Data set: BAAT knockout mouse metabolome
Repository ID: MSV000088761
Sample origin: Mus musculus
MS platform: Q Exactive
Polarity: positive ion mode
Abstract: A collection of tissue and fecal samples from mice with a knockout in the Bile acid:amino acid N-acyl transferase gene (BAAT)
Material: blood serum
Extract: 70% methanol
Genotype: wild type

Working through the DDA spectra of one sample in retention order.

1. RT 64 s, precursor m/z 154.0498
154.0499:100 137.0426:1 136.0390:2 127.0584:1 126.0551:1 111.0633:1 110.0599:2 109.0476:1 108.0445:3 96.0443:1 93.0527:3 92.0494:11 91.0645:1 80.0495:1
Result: C7H8NO3+; most likely C7H7NO3 as [M+H]+. No structure assigned. Estimated probability 0.99.
Annotated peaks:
- 80.0495: C5H6N+
- 92.0494: C6H6N+
- 96.0443: C5H6NO+
- 108.0445: C6H6NO+
- 110.0599: C6H8NO+
- 126.0551: C6H8NO2+
- 136.0390: C7H6NO2+
- 154.0499: precursor
Structure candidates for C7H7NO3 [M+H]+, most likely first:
- 41% 5-Aminosalicylic acid, Nc1ccc(O)c(C(=O)O)c1
- 5% 5-methyl-4-oxo-1H-pyridine-3-carboxylic acid, Cc1c[nH]cc(C(=O)O)c1=O
- 3% 6-hydroxy-5-iminocyclohexa-1,3-diene-1-carboxylic acid, N=C1C=CC=C(C(=O)O)C1O
- 51% none of these

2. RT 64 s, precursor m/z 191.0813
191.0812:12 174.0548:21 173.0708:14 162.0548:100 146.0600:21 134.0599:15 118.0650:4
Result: Ion formula C10H11N2O2+; adduct and structure open. Estimated probability 1.00.
Annotated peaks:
- 134.0599: C8H8NO+
- 146.0600: C9H8NO+
- 162.0548: C9H8NO2+
- 173.0708: C10H9N2O+
- 174.0548: C10H8NO2+
- 191.0812: precursor

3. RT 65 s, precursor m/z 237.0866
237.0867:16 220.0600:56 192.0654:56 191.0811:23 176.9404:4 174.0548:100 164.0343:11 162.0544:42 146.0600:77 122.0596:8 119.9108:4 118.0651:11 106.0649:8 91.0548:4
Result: C11H13N2O4+; most likely C11H12N2O4 as [M+H]+. No structure assigned. Estimated probability 1.00.
Annotated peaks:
- 91.0548: C7H7+
- 106.0649: C7H8N+
- 118.0651: C8H8N+
- 122.0596: C7H8NO+
- 146.0600: C9H8NO+
- 162.0544: C9H8NO2+
- 164.0343: C8H6NO3+
- 174.0548: C10H8NO2+
- 191.0811: C10H11N2O2+
- 192.0654: C10H10NO3+
- 220.0600: C11H10NO4+
- 237.0867: precursor
Structure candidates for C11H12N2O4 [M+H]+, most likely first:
- 23% Formylkynurenine, NC(CC(=O)c1ccccc1NC=O)C(=O)O
- 4% NC(CC1C(=O)Nc2ccc(O)cc21)C(=O)O (in silico)
- 73% none of these

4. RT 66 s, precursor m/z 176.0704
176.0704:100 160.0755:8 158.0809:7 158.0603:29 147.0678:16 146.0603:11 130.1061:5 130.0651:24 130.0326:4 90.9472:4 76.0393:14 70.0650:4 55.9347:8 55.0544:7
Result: Ion formula C10H10NO2+; adduct and structure open. Estimated probability 0.99.
Annotated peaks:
- 55.0544: C4H7+
- 76.0393: C2H6NO2+
- 130.0651: C9H8N+
- 146.0603: C9H8NO+
- 147.0678: C9H9NO+•
- 158.0603: C10H8NO+
- 176.0704: precursor

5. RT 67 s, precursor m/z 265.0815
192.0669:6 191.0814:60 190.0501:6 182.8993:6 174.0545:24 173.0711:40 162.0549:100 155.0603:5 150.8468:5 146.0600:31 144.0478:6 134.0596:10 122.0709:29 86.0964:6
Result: C12H13N2O5+; most likely C12H12N2O5 as [M+H]+. No structure assigned. Class: Carboxylic acids and derivatives. Estimated probability 0.81.
Annotated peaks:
- 134.0596: C8H8NO+
- 146.0600: C9H8NO+
- 155.0603: C10H7N2+
- 162.0549: C9H8NO2+
- 173.0711: C10H9N2O+
- 174.0545: C10H8NO2+
- 190.0501: C10H8NO3+
- 191.0814: C10H11N2O2+

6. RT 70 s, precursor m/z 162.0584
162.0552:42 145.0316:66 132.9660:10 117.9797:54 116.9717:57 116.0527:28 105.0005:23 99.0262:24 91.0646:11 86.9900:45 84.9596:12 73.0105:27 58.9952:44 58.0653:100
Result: C6H12NO2S+; most likely C6H11NO2S as [M+H]+. No structure assigned. Class: Carboxylic acids and derivatives. Estimated probability 0.93.
Annotated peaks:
- 58.0653: C3H8N+
- 58.9952: C2H3S+
- 73.0105: C3H5S+
- 86.9900: C3H3OS+
- 99.0262: C5H7S+
- 105.0005: C3H5O2S+
- 116.0527: C5H10NS+
- 145.0316: C6H9O2S+
Structure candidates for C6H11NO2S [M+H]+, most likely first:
- 36% CC1(C)NC(C(=O)O)CS1
- 16% 2-ethyl-1,3-thiazolidine-4-carboxylic acid, CCC1NC(C(=O)O)CS1
- 48% none of these

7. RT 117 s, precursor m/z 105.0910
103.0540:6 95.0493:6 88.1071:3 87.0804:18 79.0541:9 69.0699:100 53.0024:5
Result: C5H13O2+; most likely C5H12O2 as [M+H]+. No structure assigned. Class: Organooxygen compounds. Estimated probability 1.00.
Annotated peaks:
- 69.0699: C5H9+
- 87.0804: C5H11O+
Structure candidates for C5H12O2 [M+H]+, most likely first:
- 30% neopentyl glycol, CC(C)(CO)CO
- 20% 1,5-Pentanediol, OCCCCCO
- 8% 3-methylbutane-1,2-diol, CC(C)C(O)CO
- 42% none of these

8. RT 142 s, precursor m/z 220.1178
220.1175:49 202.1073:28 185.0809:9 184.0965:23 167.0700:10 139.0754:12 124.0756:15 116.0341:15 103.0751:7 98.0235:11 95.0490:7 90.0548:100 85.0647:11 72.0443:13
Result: Ion formula C9H18NO5+; adduct and structure open. Estimated probability 1.00.
Annotated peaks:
- 72.0443: C3H6NO+
- 85.0647: C5H9O+
- 90.0548: C3H8NO2+
- 95.0490: C6H7O+
- 98.0235: C4H4NO2+
- 103.0751: C5H11O2+
- 116.0341: C4H6NO3+
- 124.0756: C7H10NO+
- 139.0754: C8H11O2+
- 167.0700: C9H11O3+
- 184.0965: C9H14NO3+
- 185.0809: C9H13O4+
- 202.1073: C9H16NO4+
- 220.1175: precursor

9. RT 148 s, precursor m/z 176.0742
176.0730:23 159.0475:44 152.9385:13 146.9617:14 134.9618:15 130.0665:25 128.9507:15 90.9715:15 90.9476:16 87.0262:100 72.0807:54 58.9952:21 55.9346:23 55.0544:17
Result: C7H14NO2S+; most likely C7H13NO2S as [M+H]+. No structure assigned. Estimated probability 0.95.
Annotated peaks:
- 55.0544: C4H7+
- 58.9952: C2H3S+
- 72.0807: C4H10N+
- 87.0262: C4H7S+
- 159.0475: C7H11O2S+
- 176.0730: precursor
Structure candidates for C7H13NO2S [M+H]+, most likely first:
- 10% 2-propyl-1,3-thiazolidine-4-carboxylic acid, CCCC1NC(C(=O)O)CS1
- 7% 2-propan-2-yl-1,3-thiazolidine-4-carboxylic acid, CC(C)C1NC(C(=O)O)CS1
- 83% none of these

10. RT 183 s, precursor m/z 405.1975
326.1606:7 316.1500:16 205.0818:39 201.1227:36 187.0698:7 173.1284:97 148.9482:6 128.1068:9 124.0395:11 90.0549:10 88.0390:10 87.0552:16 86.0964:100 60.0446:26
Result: C16H29N4O8+; most likely C16H28N4O8 as [M+H]+. No structure assigned. Estimated probability 0.99.
Annotated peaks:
- 60.0446: C2H6NO+
- 86.0964: C5H12N+
- 87.0552: C3H7N2O+
- 88.0390: C3H6NO2+
- 90.0549: C3H8NO2+
- 124.0395: C6H6NO2+
- 128.1068: C7H14NO+
- 173.1284: C8H17N2O2+
- 201.1227: C9H17N2O3+
- 205.0818: C7H13N2O5+
- 316.1500: C13H22N3O6+
Structure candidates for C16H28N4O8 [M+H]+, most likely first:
- 17% CC(C)CC(NC(=O)C(N)CO)C(=O)NC(CC(=O)O)C(=O)NC(C)C(=O)O (in silico)
- 83% none of these

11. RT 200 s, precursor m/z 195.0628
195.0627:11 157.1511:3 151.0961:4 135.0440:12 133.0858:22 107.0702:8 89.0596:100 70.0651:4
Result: Ion formula C8H12NaO4+; adduct and structure open. Another ion of the same compound would help confirm this. Estimated probability 0.98.
Annotated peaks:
- 89.0596: C4H9O2+
- 107.0702: C4H11O3+
- 135.0440: C8H7O2+
- 195.0627: precursor

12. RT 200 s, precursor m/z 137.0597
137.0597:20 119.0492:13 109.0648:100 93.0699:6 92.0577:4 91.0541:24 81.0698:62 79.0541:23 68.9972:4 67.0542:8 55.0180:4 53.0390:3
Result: Ion formula C8H9O2+; adduct and structure open. Estimated probability 1.00.
Annotated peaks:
- 67.0542: C5H7+
- 68.9972: C3HO2+
- 79.0541: C6H7+
- 81.0698: C6H9+
- 91.0541: C7H7+
- 93.0699: C7H9+
- 109.0648: C7H9O+
- 119.0492: C8H7O+
- 137.0597: precursor

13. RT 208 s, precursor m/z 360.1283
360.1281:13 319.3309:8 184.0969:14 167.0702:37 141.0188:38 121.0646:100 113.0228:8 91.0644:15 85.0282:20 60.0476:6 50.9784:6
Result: C15H22NO9+; most likely C15H18O9 as [M+NH4]+. No structure assigned. Class: Organooxygen compounds. Estimated probability 0.98.
Annotated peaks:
- 85.0282: C4H5O2+
- 113.0228: C5H5O3+
- 121.0646: C8H9O+
- 141.0188: C6H5O4+
- 167.0702: C9H11O3+
- 184.0969: C9H14NO3+
- 360.1281: precursor

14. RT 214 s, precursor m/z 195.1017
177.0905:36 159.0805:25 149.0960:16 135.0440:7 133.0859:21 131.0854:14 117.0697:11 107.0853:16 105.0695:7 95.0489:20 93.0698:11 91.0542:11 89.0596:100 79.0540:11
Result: Ion formula C11H15O3+; adduct and structure open. Estimated probability 1.00.
Annotated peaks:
- 79.0540: C6H7+
- 91.0542: C7H7+
- 93.0698: C7H9+
- 95.0489: C6H7O+
- 105.0695: C8H9+
- 107.0853: C8H11+
- 117.0697: C9H9+
- 131.0854: C10H11+
- 135.0440: C8H7O2+
- 149.0960: C10H13O+
- 159.0805: C11H11O+
- 177.0905: C11H13O2+

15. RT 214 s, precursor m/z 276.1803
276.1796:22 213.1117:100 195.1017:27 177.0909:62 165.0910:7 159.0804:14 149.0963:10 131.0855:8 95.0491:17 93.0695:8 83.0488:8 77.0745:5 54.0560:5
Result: Ion formula probably C13H26NO5+. Estimated probability 0.84.
Annotated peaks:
- 83.0488: C5H7O+
- 93.0695: C7H9+
- 95.0491: C6H7O+
- 131.0855: C10H11+
- 149.0963: C10H13O+
- 159.0804: C11H11O+
- 165.0910: C10H13O2+
- 177.0909: C11H13O2+
- 195.1017: C11H15O3+
- 213.1117: C11H17O4+
- 276.1796: precursor

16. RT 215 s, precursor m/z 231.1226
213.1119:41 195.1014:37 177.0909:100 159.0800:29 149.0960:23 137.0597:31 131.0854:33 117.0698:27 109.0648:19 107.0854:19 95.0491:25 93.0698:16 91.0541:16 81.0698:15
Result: C11H19O5+; most likely C11H18O5 as [M+H]+. No structure assigned. Estimated probability 0.94.
Annotated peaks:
- 81.0698: C6H9+
- 91.0541: C7H7+
- 93.0698: C7H9+
- 95.0491: C6H7O+
- 107.0854: C8H11+
- 109.0648: C7H9O+
- 117.0698: C9H9+
- 131.0854: C10H11+
- 137.0597: C8H9O2+
- 149.0960: C10H13O+
- 159.0800: C11H11O+
- 177.0909: C11H13O2+
- 195.1014: C11H15O3+
- 213.1119: C11H17O4+

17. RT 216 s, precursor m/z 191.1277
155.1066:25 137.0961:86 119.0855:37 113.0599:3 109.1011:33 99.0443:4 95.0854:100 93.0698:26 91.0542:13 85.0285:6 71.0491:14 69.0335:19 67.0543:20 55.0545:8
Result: C9H19O4+; most likely C9H18O4 as [M+H]+. No structure assigned. Estimated probability 0.93.
Annotated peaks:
- 55.0545: C4H7+
- 67.0543: C5H7+
- 69.0335: C4H5O+
- 71.0491: C4H7O+
- 85.0285: C4H5O2+
- 91.0542: C7H7+
- 93.0698: C7H9+
- 95.0854: C7H11+
- 109.1011: C8H13+
- 119.0855: C9H11+
- 137.0961: C9H13O+
- 155.1066: C9H15O2+

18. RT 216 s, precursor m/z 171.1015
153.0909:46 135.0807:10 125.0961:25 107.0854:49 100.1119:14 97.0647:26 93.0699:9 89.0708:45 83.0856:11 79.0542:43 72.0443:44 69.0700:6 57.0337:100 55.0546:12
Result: Ion formula C9H15O3+; adduct and structure open. Estimated probability 1.00.
Annotated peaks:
- 55.0546: C4H7+
- 57.0337: C3H5O+
- 69.0700: C5H9+
- 79.0542: C6H7+
- 83.0856: C6H11+
- 93.0699: C7H9+
- 97.0647: C6H9O+
- 107.0854: C8H11+
- 125.0961: C8H13O+
- 135.0807: C9H11O+
- 153.0909: C9H13O2+

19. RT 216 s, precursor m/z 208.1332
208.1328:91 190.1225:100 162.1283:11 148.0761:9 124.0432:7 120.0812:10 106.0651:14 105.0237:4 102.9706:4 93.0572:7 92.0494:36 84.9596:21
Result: Ion formula C12H18NO2+; adduct and structure open. Estimated probability 1.00.
Annotated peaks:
- 92.0494: C6H6N+
- 106.0651: C7H8N+
- 120.0812: C8H10N+
- 148.0761: C9H10NO+
- 162.1283: C11H16N+
- 190.1225: C12H16NO+
- 208.1328: precursor

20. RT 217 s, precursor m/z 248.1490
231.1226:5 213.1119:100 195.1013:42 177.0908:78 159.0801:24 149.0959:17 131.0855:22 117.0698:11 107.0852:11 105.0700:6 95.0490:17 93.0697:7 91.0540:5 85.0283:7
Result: C11H22NO5+; most likely C11H18O5 as [M+NH4]+. No structure assigned. Estimated probability 0.98.
Annotated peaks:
- 85.0283: C4H5O2+
- 91.0540: C7H7+
- 93.0697: C7H9+
- 95.0490: C6H7O+
- 105.0700: C8H9+
- 107.0852: C8H11+
- 117.0698: C9H9+
- 131.0855: C10H11+
- 149.0959: C10H13O+
- 159.0801: C11H11O+
- 177.0908: C11H13O2+
- 195.1013: C11H15O3+
- 213.1119: C11H17O4+
- 231.1226: C11H19O5+

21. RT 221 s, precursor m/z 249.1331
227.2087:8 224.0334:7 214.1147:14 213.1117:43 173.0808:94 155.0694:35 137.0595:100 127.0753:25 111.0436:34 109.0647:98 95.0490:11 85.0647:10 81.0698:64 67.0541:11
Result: C11H21O6+; most likely C11H20O6 as [M+H]+. No structure assigned. Estimated probability 0.91.
Annotated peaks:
- 67.0541: C5H7+
- 81.0698: C6H9+
- 85.0647: C5H9O+
- 95.0490: C6H7O+
- 109.0647: C7H9O+
- 111.0436: C6H7O2+
- 127.0753: C7H11O2+
- 137.0595: C8H9O2+
- 155.0694: C8H11O3+
- 173.0808: C8H13O4+
- 213.1117: C11H17O4+

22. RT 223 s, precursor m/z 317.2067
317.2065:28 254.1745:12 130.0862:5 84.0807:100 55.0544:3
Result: C15H29N2O5+; most likely C15H28N2O5 as [M+H]+. No structure assigned. Class: Carboxylic acids and derivatives. Estimated probability 1.00.
Annotated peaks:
- 84.0807: C5H10N+
- 130.0862: C6H12NO2+
- 254.1745: C14H24NO3+
- 317.2065: precursor
Structure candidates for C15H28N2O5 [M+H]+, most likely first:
- 34% 9-[[(5S)-5-amino-5-carboxypentyl]amino]-9-oxononanoic acid, NC(CCCCNC(=O)CCCCCCCC(=O)O)C(=O)O
- 13% 9-[[(1S)-5-amino-1-carboxypentyl]amino]-9-oxononanoic acid, NCCCCC(NC(=O)CCCCCCCC(=O)O)C(=O)O (in silico)
- 53% none of these

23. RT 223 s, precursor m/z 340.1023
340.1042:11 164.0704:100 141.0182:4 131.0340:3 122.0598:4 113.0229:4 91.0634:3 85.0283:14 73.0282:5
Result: Ion formula C15H18NO8+; adduct and structure open. Class: Organooxygen compounds. Estimated probability 1.00.
Annotated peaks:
- 73.0282: C3H5O2+
- 85.0283: C4H5O2+
- 164.0704: C9H10NO2+
- 340.1042: precursor

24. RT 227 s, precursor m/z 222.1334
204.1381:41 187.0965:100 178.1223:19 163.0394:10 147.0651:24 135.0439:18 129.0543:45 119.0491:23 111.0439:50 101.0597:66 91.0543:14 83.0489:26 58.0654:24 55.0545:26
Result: Ion formula C9H20NO5+; adduct and structure open. Estimated probability 0.99.
Annotated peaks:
- 55.0545: C4H7+
- 83.0489: C5H7O+
- 91.0543: C7H7+
- 101.0597: C5H9O2+
- 111.0439: C6H7O2+
- 119.0491: C8H7O+
- 129.0543: C6H9O3+
- 147.0651: C6H11O4+
- 187.0965: C9H15O4+

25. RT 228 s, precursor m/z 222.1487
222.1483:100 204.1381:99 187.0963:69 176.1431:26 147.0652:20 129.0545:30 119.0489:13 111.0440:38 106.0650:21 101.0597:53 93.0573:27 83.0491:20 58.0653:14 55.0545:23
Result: Ion formula C13H20NO2+; adduct and structure open. Estimated probability 0.95.
Annotated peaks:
- 55.0545: C4H7+
- 58.0653: C3H8N+
- 83.0491: C5H7O+
- 93.0573: C6H7N+•
- 101.0597: C5H9O2+
- 106.0650: C7H8N+
- 111.0440: C6H7O2+
- 119.0489: C8H7O+
- 176.1431: C12H18N+
- 204.1381: C13H18NO+
- 222.1483: precursor

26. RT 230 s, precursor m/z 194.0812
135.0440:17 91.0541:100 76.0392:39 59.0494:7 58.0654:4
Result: Best structure, with high confidence: Phenylacetylglycine, O=C(O)CNC(=O)Cc1ccccc1 (C10H11NO3, [M+H]+). Class: Carboxylic acids and derivatives. Estimated probability 0.93.
Annotated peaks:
- 59.0494: C3H7O+
- 76.0392: C2H6NO2+
- 91.0541: C7H7+ benzyl/tropylium
- 135.0440: C8H7O2+
Structure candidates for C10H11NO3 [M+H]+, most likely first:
- 93% Phenylacetylglycine, O=C(O)CNC(=O)Cc1ccccc1
- 7% none of these

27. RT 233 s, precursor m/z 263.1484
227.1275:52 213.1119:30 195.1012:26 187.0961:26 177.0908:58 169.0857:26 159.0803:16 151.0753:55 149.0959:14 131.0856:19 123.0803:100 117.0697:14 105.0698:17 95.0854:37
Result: C12H23O6+; most likely C12H22O6 as [M+H]+. No structure assigned. Estimated probability 0.90.
Annotated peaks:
- 95.0854: C7H11+
- 105.0698: C8H9+
- 117.0697: C9H9+
- 123.0803: C8H11O+
- 131.0856: C10H11+
- 149.0959: C10H13O+
- 151.0753: C9H11O2+
- 159.0803: C11H11O+
- 169.0857: C9H13O3+
- 177.0908: C11H13O2+
- 187.0961: C9H15O4+
- 195.1012: C11H15O3+
- 213.1119: C11H17O4+
- 227.1275: C12H19O4+

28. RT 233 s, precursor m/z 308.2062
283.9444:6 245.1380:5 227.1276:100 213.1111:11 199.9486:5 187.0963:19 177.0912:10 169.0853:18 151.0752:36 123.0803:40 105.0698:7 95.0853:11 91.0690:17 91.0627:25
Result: Ion formula C14H30NO6+; adduct and structure open. Estimated probability 0.98.
Annotated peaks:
- 95.0853: C7H11+
- 105.0698: C8H9+
- 123.0803: C8H11O+
- 151.0752: C9H11O2+
- 169.0853: C9H13O3+
- 177.0912: C11H13O2+
- 213.1111: C11H17O4+
- 227.1276: C12H19O4+
- 245.1380: C12H21O5+

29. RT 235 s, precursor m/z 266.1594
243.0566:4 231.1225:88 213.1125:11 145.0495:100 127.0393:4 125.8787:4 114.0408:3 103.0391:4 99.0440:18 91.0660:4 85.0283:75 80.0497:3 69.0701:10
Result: C11H24NO6+; most likely C11H20O6 as [M+NH4]+. No structure assigned. Estimated probability 0.98.
Annotated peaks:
- 69.0701: C5H9+
- 85.0283: C4H5O2+
- 99.0440: C5H7O2+
- 103.0391: C4H7O3+
- 127.0393: C6H7O3+
- 145.0495: C6H9O4+
- 213.1125: C11H17O4+
- 231.1225: C11H19O5+

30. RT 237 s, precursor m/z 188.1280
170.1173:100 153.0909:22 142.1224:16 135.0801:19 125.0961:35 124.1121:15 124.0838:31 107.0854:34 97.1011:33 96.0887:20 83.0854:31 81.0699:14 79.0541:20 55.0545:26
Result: Ion formula C9H18NO3+; adduct and structure open. Estimated probability 1.00.
Annotated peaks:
- 55.0545: C4H7+
- 79.0541: C6H7+
- 81.0699: C6H9+
- 83.0854: C6H11+
- 97.1011: C7H13+
- 107.0854: C8H11+
- 124.1121: C8H14N+
- 125.0961: C8H13O+
- 135.0801: C9H11O+
- 142.1224: C8H16NO+
- 153.0909: C9H13O2+
- 170.1173: C9H16NO2+
